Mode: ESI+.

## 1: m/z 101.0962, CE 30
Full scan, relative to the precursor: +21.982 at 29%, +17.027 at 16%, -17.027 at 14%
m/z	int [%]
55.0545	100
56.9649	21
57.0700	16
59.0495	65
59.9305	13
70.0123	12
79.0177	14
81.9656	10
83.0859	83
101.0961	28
Ion C6H13O+, likely [M+H]+ of C6H12O; structure open. Retention 1019 s.
Structure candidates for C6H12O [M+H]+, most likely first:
  Methyl isobutyl ketone, CC(=O)CC(C)C: 0.34
  3-Hexen-1-ol, CCC=CCCO: 0.03
  Ethyl isopropyl ketone, CCC(=O)C(C)C: 0.03
  something else: 0.60
Annotated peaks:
  101.0961 precursor
  83.0859 C6H11+ (loss of H2O)
  59.0495 C3H7O+ (loss of C3H6)
  57.0700 C4H9+ (loss of C2H4O)
  55.0545 C4H7+ (loss of C2H6O)

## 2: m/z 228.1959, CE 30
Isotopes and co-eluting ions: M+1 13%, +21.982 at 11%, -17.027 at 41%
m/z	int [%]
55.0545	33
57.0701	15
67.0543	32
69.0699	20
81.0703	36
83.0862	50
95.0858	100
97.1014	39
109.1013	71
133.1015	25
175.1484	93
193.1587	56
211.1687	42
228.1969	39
Composition C13H26NO2+; not identified further. Likely class: Fatty Acyls. Retention 1019 s.
Annotated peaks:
  228.1969 precursor
  211.1687 C13H23O2+ (loss of NH3)
  193.1587 C13H21O+ (loss of H2O + NH3)
  175.1484 C13H19+ (loss of 2 H2O + NH3)
  133.1015 C10H13+ (loss of C3H13NO2)
  109.1013 C8H13+
  97.1014 C7H13+
  95.0858 C7H11+
  83.0862 C6H11+
  81.0703 C6H9+
  69.0699 C5H9+
  67.0543 C5H7+
  57.0701 C4H9+
  55.0545 C4H7+

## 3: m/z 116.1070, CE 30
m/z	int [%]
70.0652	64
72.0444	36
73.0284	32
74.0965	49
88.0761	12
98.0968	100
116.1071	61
Composition C6H14NO+; not identified further. Retention 1020 s.
Annotated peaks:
  116.1071 precursor
  98.0968 C6H12N+ (loss of H2O)
  88.0761 C4H10NO+ (loss of C2H4)
  74.0965 C4H12N+ (loss of C2H2O)
  72.0444 C3H6NO+ (loss of C3H8)
  70.0652 C4H8N+ (loss of C2H6O)

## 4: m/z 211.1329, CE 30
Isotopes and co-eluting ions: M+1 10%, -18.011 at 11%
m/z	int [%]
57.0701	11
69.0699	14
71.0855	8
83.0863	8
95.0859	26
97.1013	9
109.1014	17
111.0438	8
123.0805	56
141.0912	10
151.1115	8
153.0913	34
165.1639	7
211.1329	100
Composition C12H19O3+; not identified further. Retention 1021 s.
Annotated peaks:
  211.1329 precursor
  153.0913 C9H13O2+ (loss of C3H6O)
  151.1115 C10H15O+ (loss of C2H4O2)
  141.0912 C8H13O2+ (loss of C4H6O)
  123.0805 C8H11O+ (loss of C4H8O2)
  111.0438 C6H7O2+
  109.1014 C8H13+
  97.1013 C7H13+
  95.0859 C7H11+
  83.0863 C6H11+
  71.0855 C5H11+
  69.0699 C5H9+
  57.0701 C4H9+

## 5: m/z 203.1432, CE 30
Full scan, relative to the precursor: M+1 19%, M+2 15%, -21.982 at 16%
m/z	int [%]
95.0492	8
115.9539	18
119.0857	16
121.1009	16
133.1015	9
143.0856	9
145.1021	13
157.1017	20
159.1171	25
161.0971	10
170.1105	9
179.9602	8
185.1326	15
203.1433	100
Composition C14H19O+; not identified further. Retention 1021 s.
Structure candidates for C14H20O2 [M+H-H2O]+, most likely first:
  CC(C=CC1=C(C)C(=O)CC1(C)C)=CCO: 0.09
  rosafluene, CC(C=CCO)=CC=CC=C(C)C=CCO: 0.05
  something else: 0.86
Annotated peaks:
  203.1433 precursor
  185.1326 C14H17+ (loss of H2O)
  161.0971 C11H13O+ (loss of C3H6)
  159.1171 C12H15+ (loss of C2H4O)
  157.1017 C12H13+ (loss of C2H6O)
  145.1021 C11H13+ (loss of C3H6O)
  143.0856 C11H11+ (loss of C3H8O)
  133.1015 C10H13+ (loss of C4H6O)
  121.1009 C9H13+ (loss of C5H6O)
  119.0857 C9H11+ (loss of C5H8O)
  95.0492 C6H7O+

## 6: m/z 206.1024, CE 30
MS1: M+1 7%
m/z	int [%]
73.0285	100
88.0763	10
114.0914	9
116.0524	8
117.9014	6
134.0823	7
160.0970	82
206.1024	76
Ion C8H16NO5+, likely [M+H]+ of C8H15NO5; structure open. Retention 1022 s.
Structure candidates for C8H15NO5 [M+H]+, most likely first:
  O=COCCN(CCO)CCOC=O (in silico): 0.12
  something else: 0.88
Annotated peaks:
  206.1024 precursor
  160.0970 C7H14NO3+ (loss of CH2O2)
  114.0914 C6H12NO+ (loss of C2H4O4)
  88.0763 C4H10NO+
  73.0285 C3H5O2+

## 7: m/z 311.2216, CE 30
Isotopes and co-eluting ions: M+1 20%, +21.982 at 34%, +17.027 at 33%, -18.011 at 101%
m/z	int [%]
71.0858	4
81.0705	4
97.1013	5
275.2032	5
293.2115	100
Ion C18H31O4+, likely [M+H]+ of C18H30O4; structure open. Retention 1022 s.
Annotated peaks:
  293.2115 C18H29O3+ (loss of H2O)
  97.1013 C7H13+
  81.0705 C6H9+
  71.0858 C5H11+

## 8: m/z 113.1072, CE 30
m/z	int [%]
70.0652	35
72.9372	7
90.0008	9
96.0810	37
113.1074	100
Composition C6H13N2+; not identified further. Retention 1023 s.
Annotated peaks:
  113.1074 precursor
  96.0810 C6H10N+ (loss of NH3)
  70.0652 C4H8N+ (loss of C2H5N)

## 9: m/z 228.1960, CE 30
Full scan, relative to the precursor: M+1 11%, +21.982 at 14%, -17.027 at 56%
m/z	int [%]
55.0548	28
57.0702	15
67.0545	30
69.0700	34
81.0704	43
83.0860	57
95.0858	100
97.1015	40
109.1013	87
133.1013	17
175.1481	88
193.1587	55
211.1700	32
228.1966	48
Composition C13H26NO2+; not identified further. Retention 1024 s.
Annotated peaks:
  228.1966 precursor
  211.1700 C13H23O2+ (loss of NH3)
  193.1587 C13H21O+ (loss of H2O + NH3)
  175.1481 C13H19+ (loss of 2 H2O + NH3)
  133.1013 C10H13+ (loss of C3H13NO2)
  109.1013 C8H13+
  97.1015 C7H13+
  95.0858 C7H11+
  83.0860 C6H11+
  81.0704 C6H9+
  69.0700 C5H9+
  67.0545 C5H7+
  57.0702 C4H9+
  55.0548 C4H7+

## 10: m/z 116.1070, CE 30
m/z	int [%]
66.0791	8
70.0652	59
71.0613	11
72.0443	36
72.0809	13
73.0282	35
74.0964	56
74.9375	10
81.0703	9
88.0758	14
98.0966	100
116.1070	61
Composition C6H14NO+; not identified further. Retention 1024 s.
Annotated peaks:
  116.1070 precursor
  98.0966 C6H12N+ (loss of H2O)
  88.0758 C4H10NO+ (loss of C2H4)
  81.0703 C6H9+ (loss of H2O + NH3)
  74.0964 C4H12N+ (loss of C2H2O)
  72.0809 C4H10N+ (loss of C2H4O)
  72.0443 C3H6NO+ (loss of C3H8)
  70.0652 C4H8N+ (loss of C2H6O)

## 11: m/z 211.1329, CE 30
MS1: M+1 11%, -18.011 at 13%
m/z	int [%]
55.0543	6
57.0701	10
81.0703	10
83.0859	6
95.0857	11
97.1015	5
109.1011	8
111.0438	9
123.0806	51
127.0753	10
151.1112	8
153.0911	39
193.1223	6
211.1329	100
Composition C12H19O3+; not identified further. Retention 1025 s.
Annotated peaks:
  211.1329 precursor
  193.1223 C12H17O2+ (loss of H2O)
  153.0911 C9H13O2+ (loss of C3H6O)
  151.1112 C10H15O+ (loss of C2H4O2)
  127.0753 C7H11O2+ (loss of C5H8O)
  123.0806 C8H11O+ (loss of C4H8O2)
  111.0438 C6H7O2+
  109.1011 C8H13+
  97.1015 C7H13+
  95.0857 C7H11+
  83.0859 C6H11+
  81.0703 C6H9+
  57.0701 C4H9+
  55.0543 C4H7+

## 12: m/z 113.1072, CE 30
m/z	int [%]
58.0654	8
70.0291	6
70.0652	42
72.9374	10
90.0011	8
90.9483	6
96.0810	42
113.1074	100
Ion C6H13N2+, likely [M+H]+ of C6H12N2; structure open. Retention 1027 s.
Annotated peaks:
  113.1074 precursor
  96.0810 C6H10N+ (loss of NH3)
  70.0652 C4H8N+ (loss of C2H5N)
  58.0654 C3H8N+ (loss of C3H5N)

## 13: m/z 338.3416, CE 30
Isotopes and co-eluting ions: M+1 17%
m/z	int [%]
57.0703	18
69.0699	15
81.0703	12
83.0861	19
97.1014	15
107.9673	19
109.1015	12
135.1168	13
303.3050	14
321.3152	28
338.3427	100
Composition C22H44NO+; not identified further. Retention 1027 s.
Annotated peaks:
  338.3427 precursor
  321.3152 C22H41O+ (loss of NH3)
  303.3050 C22H39+ (loss of H2O + NH3)
  135.1168 C10H15+
  109.1015 C8H13+
  97.1014 C7H13+
  83.0861 C6H11+
  81.0703 C6H9+
  69.0699 C5H9+
  57.0703 C4H9+

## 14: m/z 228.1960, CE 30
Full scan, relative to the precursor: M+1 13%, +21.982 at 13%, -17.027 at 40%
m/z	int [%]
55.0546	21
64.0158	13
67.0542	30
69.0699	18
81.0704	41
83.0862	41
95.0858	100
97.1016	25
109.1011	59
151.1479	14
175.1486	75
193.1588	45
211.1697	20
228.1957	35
Composition C13H26NO2+; not identified further. Retention 1028 s.
Annotated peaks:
  228.1957 precursor
  211.1697 C13H23O2+ (loss of NH3)
  193.1588 C13H21O+ (loss of H2O + NH3)
  175.1486 C13H19+ (loss of 2 H2O + NH3)
  151.1479 C11H19+ (loss of C2H7NO2)
  109.1011 C8H13+
  97.1016 C7H13+
  95.0858 C7H11+
  83.0862 C6H11+
  81.0704 C6H9+
  69.0699 C5H9+
  67.0542 C5H7+
  55.0546 C4H7+

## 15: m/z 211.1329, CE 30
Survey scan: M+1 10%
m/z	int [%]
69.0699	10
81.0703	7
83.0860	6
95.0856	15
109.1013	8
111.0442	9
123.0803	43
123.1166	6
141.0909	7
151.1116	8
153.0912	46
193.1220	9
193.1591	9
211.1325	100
Composition C12H19O3+; not identified further. Retention 1030 s.
Annotated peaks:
  211.1325 precursor
  193.1220 C12H17O2+ (loss of H2O)
  153.0912 C9H13O2+ (loss of C3H6O)
  151.1116 C10H15O+ (loss of C2H4O2)
  141.0909 C8H13O2+ (loss of C4H6O)
  123.1166 C9H15+ (loss of C3H4O3)
  123.0803 C8H11O+ (loss of C4H8O2)
  111.0442 C6H7O2+
  109.1013 C8H13+
  95.0856 C7H11+
  83.0860 C6H11+
  81.0703 C6H9+
  69.0699 C5H9+

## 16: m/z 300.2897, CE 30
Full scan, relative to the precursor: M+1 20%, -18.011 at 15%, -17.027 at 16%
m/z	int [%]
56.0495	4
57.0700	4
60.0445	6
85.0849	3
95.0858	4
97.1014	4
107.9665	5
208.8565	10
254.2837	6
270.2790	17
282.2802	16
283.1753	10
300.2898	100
Composition C18H38NO2+; not identified further. Retention 1030 s.
Annotated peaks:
  300.2898 precursor
  282.2802 C18H36NO+ (loss of H2O)
  270.2790 C17H36NO+ (loss of CH2O)
  254.2837 C17H36N+ (loss of CH2O2)
  97.1014 C7H13+
  95.0858 C7H11+
  60.0445 C2H6NO+
  57.0700 C4H9+
  56.0495 C3H6N+

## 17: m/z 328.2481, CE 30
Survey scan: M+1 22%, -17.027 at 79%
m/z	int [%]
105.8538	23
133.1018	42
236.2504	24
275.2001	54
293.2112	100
Composition C18H34NO4+; not identified further. Retention 1031 s.
Structure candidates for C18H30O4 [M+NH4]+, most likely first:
  6-pentyl-5,15-dioxabicyclo[10.2.1]pentadecane-4,14-dione, CCCCCC1CCCCCC2CC(=O)C(CCC(=O)O1)O2: 0.15
  15,16-Dihydrosacrolide A, CCCCCC1OC(=O)CCCCCCCC(O)C=CC1=O: 0.07
  Auxin b, CCC(C)C1C=C(C(O)CC(=O)CC(=O)O)C(C(C)CC)C1: 0.04
  something else: 0.74
Annotated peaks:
  293.2112 C18H29O3+ (loss of H2O + NH3)
  275.2001 C18H27O2+ (loss of 2 H2O + NH3)
  133.1018 C10H13+

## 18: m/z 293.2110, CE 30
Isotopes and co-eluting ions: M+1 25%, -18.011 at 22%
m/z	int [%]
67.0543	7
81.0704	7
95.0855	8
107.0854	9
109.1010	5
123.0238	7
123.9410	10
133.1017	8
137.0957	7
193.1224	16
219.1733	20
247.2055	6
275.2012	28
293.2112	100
Composition C18H29O3+; not identified further. Retention 1032 s.
Annotated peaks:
  293.2112 precursor
  275.2012 C18H27O2+ (loss of H2O)
  247.2055 C17H27O+ (loss of CH2O2)
  193.1224 C12H17O2+
  137.0957 C9H13O+
  133.1017 C10H13+
  109.1010 C8H13+
  107.0854 C8H11+
  95.0855 C7H11+
  81.0704 C6H9+
  67.0543 C5H7+

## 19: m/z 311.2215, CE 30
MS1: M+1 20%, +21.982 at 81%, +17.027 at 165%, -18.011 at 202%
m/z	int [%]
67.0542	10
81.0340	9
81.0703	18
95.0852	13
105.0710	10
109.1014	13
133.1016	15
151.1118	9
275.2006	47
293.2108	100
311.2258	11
Composition C18H31O4+; not identified further. Retention 1032 s.
Annotated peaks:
  293.2108 C18H29O3+ (loss of H2O)
  275.2006 C18H27O2+ (loss of 2 H2O)
  151.1118 C10H15O+
  133.1016 C10H13+
  109.1014 C8H13+
  95.0852 C7H11+
  81.0703 C6H9+
  81.0340 C5H5O+
  67.0542 C5H7+

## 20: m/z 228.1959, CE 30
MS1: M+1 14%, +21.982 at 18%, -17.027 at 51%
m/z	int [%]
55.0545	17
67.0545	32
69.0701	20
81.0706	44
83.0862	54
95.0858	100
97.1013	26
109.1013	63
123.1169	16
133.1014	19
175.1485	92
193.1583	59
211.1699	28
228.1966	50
Composition C13H26NO2+; not identified further. Retention 1033 s.
Annotated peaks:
  228.1966 precursor
  211.1699 C13H23O2+ (loss of NH3)
  193.1583 C13H21O+ (loss of H2O + NH3)
  175.1485 C13H19+ (loss of 2 H2O + NH3)
  133.1014 C10H13+ (loss of C3H13NO2)
  123.1169 C9H15+
  109.1013 C8H13+
  97.1013 C7H13+
  95.0858 C7H11+
  83.0862 C6H11+
  81.0706 C6H9+
  69.0701 C5H9+
  67.0545 C5H7+
  55.0545 C4H7+

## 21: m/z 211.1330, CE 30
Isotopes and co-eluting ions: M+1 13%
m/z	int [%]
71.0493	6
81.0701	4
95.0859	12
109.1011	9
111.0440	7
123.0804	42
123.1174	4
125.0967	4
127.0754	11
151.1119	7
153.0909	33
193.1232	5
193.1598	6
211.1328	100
Composition C12H19O3+; not identified further. Retention 1034 s.
Annotated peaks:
  211.1328 precursor
  193.1232 C12H17O2+ (loss of H2O)
  153.0909 C9H13O2+ (loss of C3H6O)
  151.1119 C10H15O+ (loss of C2H4O2)
  127.0754 C7H11O2+ (loss of C5H8O)
  125.0967 C8H13O+ (loss of C4H6O2)
  123.1174 C9H15+ (loss of C3H4O3)
  123.0804 C8H11O+ (loss of C4H8O2)
  111.0440 C6H7O2+
  109.1011 C8H13+
  95.0859 C7H11+
  81.0701 C6H9+
  71.0493 C4H7O+

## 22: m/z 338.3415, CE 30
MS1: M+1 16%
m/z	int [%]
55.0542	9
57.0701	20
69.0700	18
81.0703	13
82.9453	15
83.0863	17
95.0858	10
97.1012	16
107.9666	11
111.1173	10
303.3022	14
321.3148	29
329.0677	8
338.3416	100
Composition C22H44NO+; not identified further. Retention 1034 s.
Annotated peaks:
  338.3416 precursor
  321.3148 C22H41O+ (loss of NH3)
  111.1173 C8H15+
  97.1012 C7H13+
  95.0858 C7H11+
  83.0863 C6H11+
  81.0703 C6H9+
  69.0700 C5H9+
  57.0701 C4H9+
  55.0542 C4H7+

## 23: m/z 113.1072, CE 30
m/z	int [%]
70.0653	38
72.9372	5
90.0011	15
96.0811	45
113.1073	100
Composition C6H13N2+; not identified further. Retention 1035 s.
Annotated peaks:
  113.1073 precursor
  96.0811 C6H10N+ (loss of NH3)
  70.0653 C4H8N+ (loss of C2H5N)

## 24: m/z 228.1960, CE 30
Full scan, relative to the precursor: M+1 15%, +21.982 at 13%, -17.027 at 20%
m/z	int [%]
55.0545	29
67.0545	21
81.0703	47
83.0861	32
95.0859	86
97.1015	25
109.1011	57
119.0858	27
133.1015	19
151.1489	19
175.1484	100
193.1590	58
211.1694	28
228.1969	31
Composition C13H26NO2+; not identified further. Likely class: Fatty Acyls. Retention 1037 s.
Annotated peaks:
  228.1969 precursor
  211.1694 C13H23O2+ (loss of NH3)
  193.1590 C13H21O+ (loss of H2O + NH3)
  175.1484 C13H19+ (loss of 2 H2O + NH3)
  151.1489 C11H19+ (loss of C2H7NO2)
  133.1015 C10H13+ (loss of C3H13NO2)
  119.0858 C9H11+
  109.1011 C8H13+
  97.1015 C7H13+
  95.0859 C7H11+
  83.0861 C6H11+
  81.0703 C6H9+
  67.0545 C5H7+
  55.0545 C4H7+

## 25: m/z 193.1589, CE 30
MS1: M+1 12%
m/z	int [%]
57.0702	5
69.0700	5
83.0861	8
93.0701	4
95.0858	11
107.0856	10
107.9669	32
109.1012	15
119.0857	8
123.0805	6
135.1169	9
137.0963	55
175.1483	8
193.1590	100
Composition C13H21O+; not identified further. Retention 1038 s.
Structure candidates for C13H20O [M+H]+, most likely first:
  Ionone, CC(=O)C=CC1C(C)=CCCC1(C)C: 0.30
  pseudoionone, CC(=O)C=CC=C(C)CCC=C(C)C: 0.06
  Cycloionone, CC1=CC=C2C(C)(C)CCCC2(C)O1: 0.03
  something else: 0.61
Annotated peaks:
  193.1590 precursor
  175.1483 C13H19+ (loss of H2O)
  137.0963 C9H13O+ (loss of C4H8)
  135.1169 C10H15+ (loss of C3H6O)
  123.0805 C8H11O+ (loss of C5H10)
  119.0857 C9H11+ (loss of C4H10O)
  109.1012 C8H13+ (loss of C5H8O)
  107.0856 C8H11+ (loss of C5H10O)
  95.0858 C7H11+ (loss of C6H10O)
  93.0701 C7H9+
  83.0861 C6H11+
  69.0700 C5H9+
  57.0702 C4H9+

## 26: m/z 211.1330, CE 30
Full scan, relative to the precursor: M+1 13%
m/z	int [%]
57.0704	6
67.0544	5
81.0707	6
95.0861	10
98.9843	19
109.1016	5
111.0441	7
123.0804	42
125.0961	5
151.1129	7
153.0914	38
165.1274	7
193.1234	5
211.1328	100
Composition C12H19O3+; not identified further. Retention 1038 s.
Annotated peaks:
  211.1328 precursor
  193.1234 C12H17O2+ (loss of H2O)
  165.1274 C11H17O+ (loss of CH2O2)
  153.0914 C9H13O2+ (loss of C3H6O)
  125.0961 C8H13O+ (loss of C4H6O2)
  123.0804 C8H11O+ (loss of C4H8O2)
  111.0441 C6H7O2+
  109.1016 C8H13+
  95.0861 C7H11+
  81.0707 C6H9+
  67.0544 C5H7+
  57.0704 C4H9+

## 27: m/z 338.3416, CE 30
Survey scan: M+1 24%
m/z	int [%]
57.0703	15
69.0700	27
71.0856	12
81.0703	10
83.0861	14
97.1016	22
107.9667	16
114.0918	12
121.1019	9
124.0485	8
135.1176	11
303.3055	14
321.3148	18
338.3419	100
Lipid FA 22:1 amide (C22H43NO, [M+H]+); chains and positions are not fixed. Retention 1039 s.
Annotated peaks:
  338.3419 precursor
  321.3148 C22H41O+ (loss of NH3)
  303.3055 C22H39+ (loss of H2O + NH3)
  135.1176 C10H15+
  121.1019 C9H13+
  114.0918 C6H12NO+
  97.1016 C7H13+
  83.0861 C6H11+
  81.0703 C6H9+
  71.0856 C5H11+
  69.0700 C5H9+
  57.0703 C4H9+

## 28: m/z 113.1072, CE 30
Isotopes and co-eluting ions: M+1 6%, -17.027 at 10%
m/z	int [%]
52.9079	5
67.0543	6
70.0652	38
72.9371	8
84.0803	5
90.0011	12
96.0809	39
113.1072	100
Ion C6H13N2+, likely [M+H]+ of C6H12N2; structure open. Retention 1039 s.
Annotated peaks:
  113.1072 precursor
  96.0809 C6H10N+ (loss of NH3)
  84.0803 C5H10N+ (loss of CH3N)
  70.0652 C4H8N+ (loss of C2H5N)
  67.0543 C5H7+ (loss of CH6N2)

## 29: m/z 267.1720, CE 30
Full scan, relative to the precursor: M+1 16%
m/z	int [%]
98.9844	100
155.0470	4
Tributyl phosphate, CCCCOP(=O)(OCCCC)OCCCC; C12H27O4P, [M+H]+. No standard was run. Retention 1039 s.
Structure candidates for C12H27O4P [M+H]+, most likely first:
  Tributyl phosphate, CCCCOP(=O)(OCCCC)OCCCC: 0.91
  something else: 0.09
Annotated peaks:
  155.0470 C4H12O4P+
  98.9844 H4O4P+

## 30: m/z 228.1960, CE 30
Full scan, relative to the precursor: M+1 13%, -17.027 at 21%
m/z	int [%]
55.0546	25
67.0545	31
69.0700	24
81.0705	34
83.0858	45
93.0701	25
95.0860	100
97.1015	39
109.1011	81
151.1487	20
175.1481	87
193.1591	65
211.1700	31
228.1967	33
Composition C13H26NO2+; not identified further. Retention 1041 s.
Annotated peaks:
  228.1967 precursor
  211.1700 C13H23O2+ (loss of NH3)
  193.1591 C13H21O+ (loss of H2O + NH3)
  175.1481 C13H19+ (loss of 2 H2O + NH3)
  151.1487 C11H19+ (loss of C2H7NO2)
  109.1011 C8H13+
  97.1015 C7H13+
  95.0860 C7H11+
  93.0701 C7H9+
  83.0858 C6H11+
  81.0705 C6H9+
  69.0700 C5H9+
  67.0545 C5H7+
  55.0546 C4H7+

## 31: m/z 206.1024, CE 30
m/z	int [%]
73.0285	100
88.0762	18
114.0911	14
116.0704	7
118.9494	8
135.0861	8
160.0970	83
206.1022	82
Ion C8H16NO5+, likely [M+H]+ of C8H15NO5; structure open. Retention 1043 s.
Structure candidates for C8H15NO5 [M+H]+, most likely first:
  O=COCCN(CCO)CCOC=O (in silico): 0.12
  something else: 0.88
Annotated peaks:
  206.1022 precursor
  160.0970 C7H14NO3+ (loss of CH2O2)
  116.0704 C5H10NO2+ (loss of C3H6O3)
  114.0911 C6H12NO+ (loss of C2H4O4)
  88.0762 C4H10NO+
  73.0285 C3H5O2+

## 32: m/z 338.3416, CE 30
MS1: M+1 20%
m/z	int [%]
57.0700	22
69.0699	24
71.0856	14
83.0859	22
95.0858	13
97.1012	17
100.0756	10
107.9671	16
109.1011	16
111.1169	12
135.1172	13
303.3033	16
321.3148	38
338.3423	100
Composition C22H44NO+; not identified further. Retention 1043 s.
Annotated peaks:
  338.3423 precursor
  321.3148 C22H41O+ (loss of NH3)
  135.1172 C10H15+
  111.1169 C8H15+
  109.1011 C8H13+
  100.0756 C5H10NO+
  97.1012 C7H13+
  95.0858 C7H11+
  83.0859 C6H11+
  71.0856 C5H11+
  69.0699 C5H9+
  57.0700 C4H9+

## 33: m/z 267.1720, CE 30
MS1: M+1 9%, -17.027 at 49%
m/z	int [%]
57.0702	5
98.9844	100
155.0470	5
Tributyl phosphate, CCCCOP(=O)(OCCCC)OCCCC; C12H27O4P, [M+H]+. No standard was run. Retention 1044 s.
Structure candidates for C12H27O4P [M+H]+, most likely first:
  Tributyl phosphate, CCCCOP(=O)(OCCCC)OCCCC: 0.91
  something else: 0.09
Annotated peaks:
  155.0470 C4H12O4P+
  98.9844 H4O4P+
  57.0702 C4H9+

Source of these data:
Instrument: Thermo Q Exactive Orbitrap
Run details: run type: pooled QC; material: Feces; chromatography: Reversed phase; Thermo Hypersil GOLD aQ (100 x 2.1mm,1.9um)
Project: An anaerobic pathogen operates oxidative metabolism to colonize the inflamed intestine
